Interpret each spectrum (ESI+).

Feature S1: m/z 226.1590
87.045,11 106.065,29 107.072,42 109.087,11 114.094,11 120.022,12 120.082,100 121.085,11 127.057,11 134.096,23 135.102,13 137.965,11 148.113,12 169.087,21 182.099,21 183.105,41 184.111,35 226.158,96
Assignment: Tentative composition C16H20N+. Retention time: 7.5 min.
Assigned peaks: 106.065 C7H8N+ | 120.082 C8H10N+ | 134.096 C9H12N+ (loss of C7H8) | 148.113 C10H14N+ (loss of C6H6) | 182.099 C13H12N+ (loss of C3H8) | 184.111 C13H14N+ (loss of C3H6) | 226.158 C16H20N+ (precursor)

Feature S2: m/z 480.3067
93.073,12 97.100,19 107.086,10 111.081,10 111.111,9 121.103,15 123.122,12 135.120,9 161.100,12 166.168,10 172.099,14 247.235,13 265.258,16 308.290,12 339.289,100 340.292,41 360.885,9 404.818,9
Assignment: Level 3: LPE 18:1 | C23H46NO7P | [M+H]+. Retention time: 6.5 min.
Assigned peaks: 97.100 C7H13+ | 107.086 C8H11+ | 111.081 C7H11O+ | 121.103 C9H13+ | 172.099 C8H14NO3+ | 339.289 C21H39O3+

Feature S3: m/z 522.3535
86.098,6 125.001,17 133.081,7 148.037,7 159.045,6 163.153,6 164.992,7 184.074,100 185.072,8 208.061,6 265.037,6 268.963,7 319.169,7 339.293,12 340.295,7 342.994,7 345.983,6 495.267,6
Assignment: Composition C26H53NO7P+; not identified further. Retention time: 6.6 min.
Assigned peaks: 86.098 C5H12N+ | 125.001 C2H6O4P+ | 159.045 C10H7O2+ | 208.061 C10H10NO4+ | 319.169 C15H28O5P+

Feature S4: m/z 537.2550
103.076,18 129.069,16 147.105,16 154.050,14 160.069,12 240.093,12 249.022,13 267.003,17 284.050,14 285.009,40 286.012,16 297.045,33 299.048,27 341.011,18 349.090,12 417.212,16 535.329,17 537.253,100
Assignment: Unassigned. Retention time: 7.5 min.

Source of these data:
Mass spectrometer: maXis
Study design: Background analysis of catchall buccal swabs, run without human sample material, to characterise chemical background from the swab itself. Swab extracts and zero-volume injections were analysed by positive-mode LC-MS/MS.
Method: C18 reversed phase, positive mode, LC-MS/MS, maXis Impact
Run type: blank
Study: Swab background analysis of catchall buccal swabs
Repository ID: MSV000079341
